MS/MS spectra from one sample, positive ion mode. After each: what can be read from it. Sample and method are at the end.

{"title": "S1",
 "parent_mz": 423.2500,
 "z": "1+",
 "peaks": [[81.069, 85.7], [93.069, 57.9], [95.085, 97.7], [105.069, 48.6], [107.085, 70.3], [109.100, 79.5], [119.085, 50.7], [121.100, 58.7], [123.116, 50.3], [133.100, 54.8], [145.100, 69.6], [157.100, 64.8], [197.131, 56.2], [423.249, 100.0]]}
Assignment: Ion formula C27H35O4+; adduct and structure open. Another ion of the same compound would help confirm this. Confidence 0.98. Elutes at 9.3 min.
Fragment ions: 423.249 precursor; 197.131 C15H17+; 157.100 C12H13+; 145.100 C11H13+; 133.100 C10H13+; 123.116 C9H15+; 121.100 C9H13+; 119.085 C9H11+; 109.100 C8H13+; 107.085 C8H11+; 105.069 C8H9+; 95.085 C7H11+; 93.069 C7H9+; 81.069 C6H9+

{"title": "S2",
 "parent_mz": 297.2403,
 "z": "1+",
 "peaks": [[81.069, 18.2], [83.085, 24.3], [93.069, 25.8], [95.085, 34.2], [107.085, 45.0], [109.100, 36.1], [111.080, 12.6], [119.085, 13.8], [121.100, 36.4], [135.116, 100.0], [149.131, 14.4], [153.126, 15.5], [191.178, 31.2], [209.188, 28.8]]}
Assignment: Ion formula C18H33O3+; adduct and structure open. Confidence 1.00. Elutes at 9.4 min.
Fragment ions: 209.188 C14H25O+ loss of C4H8O2; 191.178 C14H23+; 153.126 C10H17O+; 149.131 C11H17+; 135.116 C10H15+; 121.100 C9H13+; 119.085 C9H11+; 111.080 C7H11O+; 109.100 C8H13+; 107.085 C8H11+; 95.085 C7H11+; 93.069 C7H9+; 83.085 C6H11+; 81.069 C6H9+

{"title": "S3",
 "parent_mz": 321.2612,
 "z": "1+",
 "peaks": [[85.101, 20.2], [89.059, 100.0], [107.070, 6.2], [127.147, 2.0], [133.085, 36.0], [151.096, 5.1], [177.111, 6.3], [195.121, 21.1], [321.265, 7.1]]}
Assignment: Ion formula C17H37O5+; adduct and structure open. Confidence 1.00. Elutes at 9.8 min.
Fragment ions: 321.265 precursor; 195.121 C8H19O5+; 151.096 C6H15O4+; 107.070 C4H11O3+; 85.101 C6H13+

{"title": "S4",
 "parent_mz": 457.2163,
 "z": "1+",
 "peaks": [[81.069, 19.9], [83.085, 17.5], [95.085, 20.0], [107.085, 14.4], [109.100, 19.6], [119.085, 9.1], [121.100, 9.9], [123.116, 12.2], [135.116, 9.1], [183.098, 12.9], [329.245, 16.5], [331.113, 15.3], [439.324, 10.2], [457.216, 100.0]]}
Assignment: C24H34NaO7+; most likely C24H34O7 as [M+Na]+. No structure assigned. Confidence 0.94. Elutes at 9.8 min.
Fragment ions: 457.216 precursor; 331.113 C16H20NaO6+; 329.245 C22H33O2+; 183.098 C8H16NaO3+; 135.116 C10H15+; 123.116 C9H15+; 121.100 C9H13+; 119.085 C9H11+; 109.100 C8H13+; 107.085 C8H11+; 95.085 C7H11+; 83.085 C6H11+; 81.069 C6H9+

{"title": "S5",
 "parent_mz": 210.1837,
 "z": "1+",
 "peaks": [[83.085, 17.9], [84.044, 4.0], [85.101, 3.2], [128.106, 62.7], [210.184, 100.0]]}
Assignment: Ion formula C13H24NO+; adduct and structure open. Confidence 1.00. Elutes at 9.6 min.
Fragment ions: 210.184 precursor; 128.106 C7H14NO+ loss of C6H10; 85.101 C6H13+; 84.044 C4H6NO+; 83.085 C6H11+
Possible structures for C13H23NO [M+H]+ (probability): N,N-dicyclohexylformamide, O=CN(C1CCCCC1)C1CCCCC1 0.22; N-cyclohexylcyclohexanecarboxamide, O=C(NC1CCCCC1)C1CCCCC1 0.05; none of these 0.73

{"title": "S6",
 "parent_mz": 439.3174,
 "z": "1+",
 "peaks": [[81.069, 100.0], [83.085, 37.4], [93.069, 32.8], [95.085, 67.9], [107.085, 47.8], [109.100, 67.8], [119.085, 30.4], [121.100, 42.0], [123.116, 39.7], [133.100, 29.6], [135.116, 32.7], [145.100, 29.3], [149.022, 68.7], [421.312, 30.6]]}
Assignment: Tentative composition C29H43O3+. Confidence 0.82. Elutes at 9.8 min.
Fragment ions: 149.022 C8H5O3+; 145.100 C11H13+; 135.116 C10H15+; 133.100 C10H13+; 123.116 C9H15+; 121.100 C9H13+; 119.085 C9H11+; 109.100 C8H13+; 107.085 C8H11+; 95.085 C7H11+; 93.069 C7H9+; 83.085 C6H11+; 81.069 C6H9+

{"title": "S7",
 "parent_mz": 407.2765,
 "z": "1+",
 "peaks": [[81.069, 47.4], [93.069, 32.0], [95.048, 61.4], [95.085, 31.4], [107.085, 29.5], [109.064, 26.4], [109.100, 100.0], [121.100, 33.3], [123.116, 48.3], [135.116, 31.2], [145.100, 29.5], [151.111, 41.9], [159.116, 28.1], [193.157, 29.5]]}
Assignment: Ion formula C24H39O5+; adduct and structure open. Confidence 1.00. Elutes at 9.4 min.
Fragment ions: 193.157 C13H21O+; 159.116 C12H15+; 151.111 C10H15O+; 145.100 C11H13+; 135.116 C10H15+; 123.116 C9H15+; 121.100 C9H13+; 109.100 C8H13+; 109.064 C7H9O+; 107.085 C8H11+; 95.085 C7H11+; 95.048 C6H7O+; 93.069 C7H9+; 81.069 C6H9+

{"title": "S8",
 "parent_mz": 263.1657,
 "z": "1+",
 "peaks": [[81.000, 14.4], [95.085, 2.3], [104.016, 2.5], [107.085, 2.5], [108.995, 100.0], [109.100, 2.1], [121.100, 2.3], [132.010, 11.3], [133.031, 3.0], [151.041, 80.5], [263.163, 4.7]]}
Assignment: Level 4: C13H26O3S | [M+H]+. Elutes at 9.5 min.
Fragment ions: 263.163 precursor; 151.041 C5H11O3S+; 108.995 C2H5O3S+; 81.000 CH5O2S+

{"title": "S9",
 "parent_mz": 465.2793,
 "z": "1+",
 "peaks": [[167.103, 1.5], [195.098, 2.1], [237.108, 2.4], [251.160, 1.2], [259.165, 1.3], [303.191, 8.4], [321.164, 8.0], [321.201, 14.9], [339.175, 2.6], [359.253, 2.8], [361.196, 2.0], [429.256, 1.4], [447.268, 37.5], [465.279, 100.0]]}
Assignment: C24H42NaO7+; most likely C24H42O7 as [M+Na]+. No structure assigned. Confidence 0.98. Elutes at 9.4 min.
Fragment ions: 465.279 precursor; 447.268 C24H40NaO6+ loss of H2O; 361.196 C19H30NaO5+; 359.253 C21H36NaO3+; 339.175 C16H28NaO6+; 321.201 C17H30NaO4+; 321.164 C16H26NaO5+; 303.191 C17H28NaO3+; 237.108 C11H18NaO4+; 195.098 C9H16NaO3+; 167.103 C8H16NaO2+

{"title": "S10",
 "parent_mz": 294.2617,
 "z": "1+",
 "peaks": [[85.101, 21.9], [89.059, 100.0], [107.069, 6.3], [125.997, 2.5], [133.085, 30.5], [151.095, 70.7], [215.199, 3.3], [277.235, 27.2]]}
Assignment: C15H36NO4+; most likely C15H32O4 as [M+NH4]+. No structure assigned. Confidence 0.99. Elutes at 9.8 min.
Fragment ions: 277.235 C15H33O4+ loss of NH3; 151.095 C6H15O4+; 107.069 C4H11O3+; 85.101 C6H13+
Possible structures for C15H32O4 [M+NH4]+ (probability): 2-[2-(2-nonoxyethoxy)ethoxy]ethanol, CCCCCCCCCOCCOCCOCCO 0.45; 2-[2-[2-(7-methyloctoxy)ethoxy]ethoxy]ethanol, CC(C)CCCCCCOCCOCCOCCO 0.04; none of these 0.51

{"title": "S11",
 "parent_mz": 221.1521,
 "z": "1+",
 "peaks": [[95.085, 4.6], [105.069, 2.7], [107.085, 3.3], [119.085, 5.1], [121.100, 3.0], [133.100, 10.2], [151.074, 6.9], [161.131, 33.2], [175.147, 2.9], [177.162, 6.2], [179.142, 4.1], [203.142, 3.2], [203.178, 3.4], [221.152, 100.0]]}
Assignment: Ion formula C14H21O2+; adduct and structure open. Confidence 1.00. Elutes at 9.4 min.
Fragment ions: 221.152 precursor; 203.142 C14H19O+ loss of H2O; 179.142 C12H19O+ loss of C2H2O; 177.162 C13H21+ loss of CO2; 175.147 C13H19+ loss of CH2O2; 161.131 C12H17+ loss of C2H4O2; 151.074 C9H11O2+ loss of C5H10; 133.100 C10H13+ loss of C4H8O2; 121.100 C9H13+; 119.085 C9H11+; 107.085 C8H11+; 105.069 C8H9+; 95.085 C7H11+

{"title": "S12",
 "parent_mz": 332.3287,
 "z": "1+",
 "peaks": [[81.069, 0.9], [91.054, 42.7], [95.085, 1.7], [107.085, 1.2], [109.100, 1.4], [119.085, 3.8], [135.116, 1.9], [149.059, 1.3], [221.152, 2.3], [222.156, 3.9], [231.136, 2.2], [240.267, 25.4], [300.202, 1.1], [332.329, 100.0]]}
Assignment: [M]+ of C23H42N: Benzyl-dimethyl-tetradecylammonium, CCCCCCCCCCCCCC[N+](C)(C)Cc1ccccc1, or an isomer much like it. Confidence 0.95. Elutes at 9.8 min.
Fragment ions: 332.329 precursor; 240.267 C16H34N+ loss of C7H8; 135.116 C10H15+; 119.085 C9H11+; 95.085 C7H11+; 91.054 C7H7+
Possible structures for C23H42N [M]+ (probability): Benzyl-dimethyl-tetradecylammonium, CCCCCCCCCCCCCC[N+](C)(C)Cc1ccccc1 0.95; none of these 0.05

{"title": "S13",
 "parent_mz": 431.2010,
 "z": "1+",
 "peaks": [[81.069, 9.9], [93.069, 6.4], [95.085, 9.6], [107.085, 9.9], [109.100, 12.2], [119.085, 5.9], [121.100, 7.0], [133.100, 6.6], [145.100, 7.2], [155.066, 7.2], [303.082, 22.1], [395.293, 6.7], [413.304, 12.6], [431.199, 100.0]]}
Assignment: C22H32NaO7+; most likely C22H32O7 as [M+Na]+. No structure assigned. Confidence 0.98. Elutes at 9.6 min.
Fragment ions: 431.199 precursor; 303.082 C14H16NaO6+; 155.066 C6H12NaO3+; 145.100 C11H13+; 133.100 C10H13+; 121.100 C9H13+; 119.085 C9H11+; 109.100 C8H13+; 107.085 C8H11+; 95.085 C7H11+; 93.069 C7H9+; 81.069 C6H9+

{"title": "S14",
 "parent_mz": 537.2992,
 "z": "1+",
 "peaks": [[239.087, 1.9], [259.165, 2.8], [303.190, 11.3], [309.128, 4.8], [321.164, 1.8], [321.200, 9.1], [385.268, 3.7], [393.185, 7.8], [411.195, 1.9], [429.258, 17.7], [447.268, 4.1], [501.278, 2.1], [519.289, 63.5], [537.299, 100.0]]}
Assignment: C27H46NaO9+; most likely C27H46O9 as [M+Na]+. No structure assigned. Confidence 0.99. Elutes at 9.4 min.
Fragment ions: 537.299 precursor; 519.289 C27H44NaO8+ loss of H2O; 447.268 C24H40NaO6+ loss of C3H6O3; 429.258 C24H38NaO5+; 393.185 C19H30NaO7+; 385.268 C23H38NaO3+; 321.200 C17H30NaO4+; 309.128 C14H22NaO6+; 303.190 C17H28NaO3+; 259.165 C15H24NaO2+

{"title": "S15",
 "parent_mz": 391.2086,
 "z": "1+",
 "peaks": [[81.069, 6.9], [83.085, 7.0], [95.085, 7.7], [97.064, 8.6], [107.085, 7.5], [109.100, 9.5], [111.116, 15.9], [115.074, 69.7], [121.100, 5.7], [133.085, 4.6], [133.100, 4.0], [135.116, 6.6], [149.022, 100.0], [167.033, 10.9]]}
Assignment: Ion formula C22H31O6+; adduct and structure open. Confidence 0.99. Elutes at 9.6 min.
Fragment ions: 167.033 C8H7O4+; 149.022 C8H5O3+; 135.116 C10H15+; 133.100 C10H13+; 121.100 C9H13+; 115.074 C6H11O2+; 111.116 C8H15+; 109.100 C8H13+; 107.085 C8H11+; 97.064 C6H9O+; 95.085 C7H11+; 83.085 C6H11+; 81.069 C6H9+

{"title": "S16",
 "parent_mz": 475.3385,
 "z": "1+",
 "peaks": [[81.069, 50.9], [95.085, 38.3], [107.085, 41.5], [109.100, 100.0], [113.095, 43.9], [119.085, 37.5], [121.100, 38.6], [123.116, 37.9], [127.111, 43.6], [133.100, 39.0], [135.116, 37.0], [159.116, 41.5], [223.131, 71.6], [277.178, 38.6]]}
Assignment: Ion formula C29H47O5+; adduct and structure open. Confidence 0.98. Elutes at 9.8 min.
Fragment ions: 277.178 C17H25O3+; 223.131 C13H19O3+; 159.116 C12H15+; 135.116 C10H15+; 133.100 C10H13+; 127.111 C8H15O+; 123.116 C9H15+; 121.100 C9H13+; 119.085 C9H11+; 113.095 C7H13O+; 109.100 C8H13+; 107.085 C8H11+; 95.085 C7H11+; 81.069 C6H9+

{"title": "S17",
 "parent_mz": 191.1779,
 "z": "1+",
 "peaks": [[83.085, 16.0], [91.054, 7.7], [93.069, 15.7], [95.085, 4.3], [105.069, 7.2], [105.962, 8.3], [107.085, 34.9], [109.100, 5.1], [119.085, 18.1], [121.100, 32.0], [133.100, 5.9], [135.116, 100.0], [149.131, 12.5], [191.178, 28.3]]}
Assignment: Ion formula C14H23+; adduct and structure open. Confidence 1.00. Elutes at 9.5 min.
Fragment ions: 191.178 precursor; 149.131 C11H17+ loss of C3H6; 135.116 C10H15+ loss of C4H8; 133.100 C10H13+ loss of C4H10; 121.100 C9H13+ loss of C5H10; 119.085 C9H11+ loss of C5H12; 109.100 C8H13+ loss of C6H10; 107.085 C8H11+ loss of C6H12; 105.069 C8H9+ loss of C6H14; 95.085 C7H11+ loss of C7H12; 93.069 C7H9+ loss of C7H14; 91.054 C7H7+; 83.085 C6H11+

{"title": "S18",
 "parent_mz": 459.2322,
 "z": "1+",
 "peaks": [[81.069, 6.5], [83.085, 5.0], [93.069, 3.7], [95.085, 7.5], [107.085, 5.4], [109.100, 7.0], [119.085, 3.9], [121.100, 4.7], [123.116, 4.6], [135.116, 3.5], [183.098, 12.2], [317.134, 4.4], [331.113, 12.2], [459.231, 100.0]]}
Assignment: C24H36NaO7+; most likely C24H36O7 as [M+Na]+. No structure assigned. Confidence 0.97. Elutes at 9.6 min.
Fragment ions: 459.231 precursor; 331.113 C16H20NaO6+; 317.134 C16H22NaO5+; 183.098 C8H16NaO3+; 135.116 C10H15+; 123.116 C9H15+; 121.100 C9H13+; 119.085 C9H11+; 109.100 C8H13+; 107.085 C8H11+; 95.085 C7H11+; 93.069 C7H9+; 83.085 C6H11+; 81.069 C6H9+

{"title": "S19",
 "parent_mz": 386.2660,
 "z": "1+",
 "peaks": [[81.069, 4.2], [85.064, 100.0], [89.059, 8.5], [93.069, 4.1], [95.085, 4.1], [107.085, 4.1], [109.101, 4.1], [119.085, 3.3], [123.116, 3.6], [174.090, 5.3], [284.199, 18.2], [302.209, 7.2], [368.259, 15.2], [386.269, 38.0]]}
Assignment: C24H36NO3+; most likely C24H35NO3 as [M+H]+. No structure assigned. Confidence 0.85. Elutes at 9.5 min.
Fragment ions: 386.269 precursor; 302.209 C19H28NO2+ loss of C5H8O; 284.199 C19H26NO+; 174.090 C11H12NO+; 109.101 C8H13+; 107.085 C8H11+; 95.085 C7H11+; 93.069 C7H9+; 85.064 C5H9O+; 81.069 C6H9+

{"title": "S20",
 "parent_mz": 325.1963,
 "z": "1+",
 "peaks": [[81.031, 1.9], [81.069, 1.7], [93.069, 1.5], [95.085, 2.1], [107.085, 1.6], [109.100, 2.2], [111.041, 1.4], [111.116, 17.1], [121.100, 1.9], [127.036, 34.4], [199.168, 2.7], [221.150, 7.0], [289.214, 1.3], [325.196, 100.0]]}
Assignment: C16H30NaO5+; most likely C16H30O5 as [M+Na]+. No structure assigned. Confidence 0.98. Elutes at 9.9 min.
Fragment ions: 325.196 precursor; 221.150 C12H22NaO2+; 199.168 C12H23O2+; 127.036 C4H8NaO3+; 121.100 C9H13+; 111.116 C8H15+; 109.100 C8H13+; 107.085 C8H11+; 95.085 C7H11+; 93.069 C7H9+; 81.069 C6H9+; 81.031 C3H6NaO+

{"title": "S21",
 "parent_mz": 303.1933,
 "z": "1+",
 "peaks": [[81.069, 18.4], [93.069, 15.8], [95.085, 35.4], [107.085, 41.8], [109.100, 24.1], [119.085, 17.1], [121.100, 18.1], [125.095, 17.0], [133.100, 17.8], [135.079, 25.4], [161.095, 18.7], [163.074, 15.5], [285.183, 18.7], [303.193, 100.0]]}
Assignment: Ion formula C19H27O3+; adduct and structure open. Confidence 1.00. Elutes at 9.4 min.
Fragment ions: 303.193 precursor; 285.183 C19H25O2+ loss of H2O; 163.074 C10H11O2+; 161.095 C11H13O+; 135.079 C9H11O+; 133.100 C10H13+; 125.095 C8H13O+; 121.100 C9H13+; 119.085 C9H11+; 109.100 C8H13+; 107.085 C8H11+; 95.085 C7H11+; 93.069 C7H9+; 81.069 C6H9+

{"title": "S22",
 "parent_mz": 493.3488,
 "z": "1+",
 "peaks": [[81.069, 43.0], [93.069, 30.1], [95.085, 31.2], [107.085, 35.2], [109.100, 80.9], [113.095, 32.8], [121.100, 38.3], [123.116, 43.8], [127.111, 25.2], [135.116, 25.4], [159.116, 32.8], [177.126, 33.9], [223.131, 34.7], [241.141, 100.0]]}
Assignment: Ion formula C29H49O6+; adduct and structure open. Confidence 1.00. Elutes at 9.7 min.
Fragment ions: 241.141 C13H21O4+; 223.131 C13H19O3+; 177.126 C12H17O+; 159.116 C12H15+; 135.116 C10H15+; 127.111 C8H15O+; 123.116 C9H15+; 121.100 C9H13+; 113.095 C7H13O+; 109.100 C8H13+; 107.085 C8H11+; 95.085 C7H11+; 93.069 C7H9+; 81.069 C6H9+

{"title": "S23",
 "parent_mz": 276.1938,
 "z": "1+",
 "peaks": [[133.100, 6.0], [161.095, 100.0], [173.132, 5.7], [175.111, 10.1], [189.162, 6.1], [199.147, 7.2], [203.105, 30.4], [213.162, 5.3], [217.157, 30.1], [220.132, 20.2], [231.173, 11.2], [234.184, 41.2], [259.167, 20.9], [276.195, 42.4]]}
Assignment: Ion formula C17H26NO2+; adduct and structure open. Confidence 0.98. Elutes at 9.7 min.
Fragment ions: 276.195 precursor; 259.167 C17H23O2+ loss of NH3; 234.184 C15H24NO+ loss of C2H2O; 231.173 C16H23O+ loss of CH3NO; 220.132 C13H18NO2+ loss of C4H8; 217.157 C15H21O+ loss of C2H5NO; 213.162 C16H21+ loss of CH5NO2; 203.105 C13H15O2+ loss of C4H11N; 199.147 C15H19+ loss of C2H7NO2; 189.162 C14H21+ loss of C3H5NO2; 175.111 C12H15O+; 173.132 C13H17+; 161.095 C11H13O+; 133.100 C10H13+

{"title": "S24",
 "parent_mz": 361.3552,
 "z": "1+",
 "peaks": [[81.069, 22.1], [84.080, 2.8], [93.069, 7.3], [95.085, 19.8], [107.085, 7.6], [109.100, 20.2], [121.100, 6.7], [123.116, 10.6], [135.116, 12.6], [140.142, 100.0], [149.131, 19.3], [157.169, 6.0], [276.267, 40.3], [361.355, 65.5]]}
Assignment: C24H45N2+; most likely C24H44N2 as [M+H]+. No structure assigned. Confidence 0.98. Elutes at 9.4 min.
Fragment ions: 361.355 precursor; 276.267 C19H34N+ loss of C5H11N; 157.169 C9H21N2+; 149.131 C11H17+; 140.142 C9H18N+; 135.116 C10H15+; 123.116 C9H15+; 121.100 C9H13+; 109.100 C8H13+; 107.085 C8H11+; 95.085 C7H11+; 93.069 C7H9+; 81.069 C6H9+

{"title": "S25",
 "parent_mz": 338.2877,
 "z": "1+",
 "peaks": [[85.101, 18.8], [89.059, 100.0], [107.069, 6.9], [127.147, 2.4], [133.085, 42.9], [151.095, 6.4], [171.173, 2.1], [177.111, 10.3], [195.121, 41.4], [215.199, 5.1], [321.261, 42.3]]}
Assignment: C17H40NO5+; most likely C17H36O5 as [M+NH4]+. No structure assigned. Likely class: Organooxygen compounds. Confidence 1.00. Elutes at 9.8 min.
Fragment ions: 321.261 C17H37O5+ loss of NH3; 195.121 C8H19O5+; 151.095 C6H15O4+; 107.069 C4H11O3+; 85.101 C6H13+
Possible structures for C17H36O5 [M+NH4]+ (probability): 2-[2-[2-(2-nonoxyethoxy)ethoxy]ethoxy]ethanol, CCCCCCCCCOCCOCCOCCOCCO 0.34; 2-[2-[2-[2-(7-methyloctoxy)ethoxy]ethoxy]ethoxy]ethanol, CC(C)CCCCCCOCCOCCOCCOCCO 0.06; none of these 0.60

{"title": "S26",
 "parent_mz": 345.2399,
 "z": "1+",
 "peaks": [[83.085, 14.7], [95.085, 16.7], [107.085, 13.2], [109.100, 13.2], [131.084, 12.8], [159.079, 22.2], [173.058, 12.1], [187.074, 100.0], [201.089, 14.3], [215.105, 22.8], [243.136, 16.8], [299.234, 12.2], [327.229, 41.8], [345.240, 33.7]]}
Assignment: Ion formula C22H33O3+; adduct and structure open. Confidence 0.99. Elutes at 9.6 min.
Fragment ions: 345.240 precursor; 327.229 C22H31O2+ loss of H2O; 299.234 C21H31O+ loss of CH2O2; 243.136 C16H19O2+; 215.105 C14H15O2+; 201.089 C13H13O2+; 187.074 C12H11O2+; 173.058 C11H9O2+; 159.079 C11H11O+; 131.084 C10H11+; 109.100 C8H13+; 107.085 C8H11+; 95.085 C7H11+; 83.085 C6H11+

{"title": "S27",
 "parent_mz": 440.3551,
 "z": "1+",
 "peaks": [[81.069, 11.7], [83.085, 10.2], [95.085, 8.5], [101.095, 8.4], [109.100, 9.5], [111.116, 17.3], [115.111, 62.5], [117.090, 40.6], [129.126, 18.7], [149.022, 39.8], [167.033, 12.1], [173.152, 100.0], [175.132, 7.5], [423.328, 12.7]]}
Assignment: C22H50NO7+; most likely C22H46O7 as [M+NH4]+. No structure assigned. Likely class: Organooxygen compounds. Confidence 0.95. Elutes at 9.8 min.
Fragment ions: 423.328 C22H47O7+ loss of NH3; 175.132 C9H19O3+; 173.152 C10H21O2+; 129.126 C8H17O+; 117.090 C6H13O2+; 115.111 C7H15O+; 111.116 C8H15+; 109.100 C8H13+; 101.095 C6H13O+; 95.085 C7H11+; 83.085 C6H11+; 81.069 C6H9+
Possible structures for C22H46O7 [M+NH4]+ (probability): CCCCOCC(C)OCC(C)OCC(C)OCC(C)OCC(C)OCC(C)O 0.24; CCCCOC(C)COC(C)COC(C)COC(C)COC(C)COC(C)CO 0.07; none of these 0.69

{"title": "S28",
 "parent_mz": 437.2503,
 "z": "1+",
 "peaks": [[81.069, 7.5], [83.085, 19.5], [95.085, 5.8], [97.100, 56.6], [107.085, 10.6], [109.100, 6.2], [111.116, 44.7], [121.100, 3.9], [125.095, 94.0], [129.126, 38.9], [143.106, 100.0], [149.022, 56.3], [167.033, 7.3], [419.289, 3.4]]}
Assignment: C24H37O7+; most likely C24H36O7 as [M+H]+. No structure assigned. Confidence 0.90. Elutes at 9.6 min.
Fragment ions: 167.033 C8H7O4+; 149.022 C8H5O3+; 143.106 C8H15O2+; 129.126 C8H17O+; 125.095 C8H13O+; 111.116 C8H15+; 109.100 C8H13+; 107.085 C8H11+; 97.100 C7H13+; 95.085 C7H11+; 83.085 C6H11+; 81.069 C6H9+

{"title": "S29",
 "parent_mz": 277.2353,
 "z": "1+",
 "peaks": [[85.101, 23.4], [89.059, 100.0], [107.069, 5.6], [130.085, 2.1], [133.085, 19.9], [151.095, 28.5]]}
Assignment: Ion formula C15H33O4+; adduct and structure open. Confidence 1.00. Elutes at 9.8 min.
Fragment ions: 151.095 C6H15O4+; 107.069 C4H11O3+; 85.101 C6H13+

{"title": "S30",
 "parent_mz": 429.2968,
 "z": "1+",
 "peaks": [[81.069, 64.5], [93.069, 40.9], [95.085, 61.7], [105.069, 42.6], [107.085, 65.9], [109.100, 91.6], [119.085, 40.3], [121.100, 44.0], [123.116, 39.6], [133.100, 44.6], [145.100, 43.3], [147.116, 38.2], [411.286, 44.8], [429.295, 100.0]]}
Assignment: Level 3: related to the [M+H]+ ion of Bufalin, CC12CCC(O)CC1CCC1C2CCC2(C)C(c3ccc(=O)oc3)CCC12O, with +C3H6 (+42.0470 Da). That gives C27H40O4 ([M+H]+). The link is tentative. Elutes at 9.9 min.
Fragment ions: 429.295 precursor; 411.286 C27H39O3+ loss of H2O; 147.116 C11H15+; 145.100 C11H13+; 133.100 C10H13+; 123.116 C9H15+; 121.100 C9H13+; 119.085 C9H11+; 109.100 C8H13+; 107.085 C8H11+; 105.069 C8H9+; 95.085 C7H11+; 93.069 C7H9+; 81.069 C6H9+

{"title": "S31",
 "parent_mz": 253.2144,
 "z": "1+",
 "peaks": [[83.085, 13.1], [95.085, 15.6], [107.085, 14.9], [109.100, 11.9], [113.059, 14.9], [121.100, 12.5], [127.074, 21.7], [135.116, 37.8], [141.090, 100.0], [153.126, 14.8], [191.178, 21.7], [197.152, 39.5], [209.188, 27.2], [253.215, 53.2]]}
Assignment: Ion formula C16H29O2+; adduct and structure open. Confidence 0.98. Elutes at 9.5 min.
Fragment ions: 253.215 precursor; 209.188 C14H25O+ loss of C2H4O; 197.152 C12H21O2+ loss of C4H8; 191.178 C14H23+ loss of C2H6O2; 153.126 C10H17O+; 141.090 C8H13O2+; 135.116 C10H15+; 127.074 C7H11O2+; 121.100 C9H13+; 113.059 C6H9O2+; 109.100 C8H13+; 107.085 C8H11+; 95.085 C7H11+; 83.085 C6H11+

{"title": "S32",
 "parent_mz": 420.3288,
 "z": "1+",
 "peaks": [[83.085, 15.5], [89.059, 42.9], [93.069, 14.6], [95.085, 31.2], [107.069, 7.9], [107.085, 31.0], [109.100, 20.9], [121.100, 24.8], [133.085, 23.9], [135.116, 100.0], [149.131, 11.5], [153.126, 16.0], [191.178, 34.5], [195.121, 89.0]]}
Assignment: C22H46NO6+; most likely C22H42O6 as [M+NH4]+. No structure assigned. Confidence 0.91. Elutes at 9.4 min.
Fragment ions: 195.121 C8H19O5+; 191.178 C14H23+; 153.126 C10H17O+; 149.131 C11H17+; 135.116 C10H15+; 121.100 C9H13+; 109.100 C8H13+; 107.085 C8H11+; 107.069 C4H11O3+; 95.085 C7H11+; 93.069 C7H9+; 83.085 C6H11+

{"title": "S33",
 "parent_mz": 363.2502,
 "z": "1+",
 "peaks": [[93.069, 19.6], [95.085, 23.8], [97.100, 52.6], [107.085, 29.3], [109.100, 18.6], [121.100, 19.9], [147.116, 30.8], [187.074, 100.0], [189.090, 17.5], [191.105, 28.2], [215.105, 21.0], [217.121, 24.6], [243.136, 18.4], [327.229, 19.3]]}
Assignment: Ion formula C22H35O4+; adduct and structure open. Confidence 1.00. Elutes at 9.6 min.
Fragment ions: 327.229 C22H31O2+ loss of 2 H2O; 217.121 C14H17O2+; 191.105 C12H15O2+; 189.090 C12H13O2+; 187.074 C12H11O2+; 147.116 C11H15+; 121.100 C9H13+; 109.100 C8H13+; 107.085 C8H11+; 97.100 C7H13+; 95.085 C7H11+; 93.069 C7H9+

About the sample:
Source given for the study: environmental samples
MS platform: Q Exactive
Study design: Non-targeted LC-MS/MS of seawater dissolved organic matter and sea spray aerosol from a mesocosm experiment with induced phytoplankton blooms. Samples come from three blooms and replicate mesocosm tanks (MART A, B, C), with filter, PPL and methanol blanks.
Preparation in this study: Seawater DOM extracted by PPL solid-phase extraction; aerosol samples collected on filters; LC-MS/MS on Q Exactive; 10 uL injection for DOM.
Setting: BEAST 2018 mesocosm experiment
Material: sea spray aerosol
Bloom: 1
Title: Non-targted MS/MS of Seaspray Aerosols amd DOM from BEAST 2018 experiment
Keywords: DOM, Seaspray, Aerosol
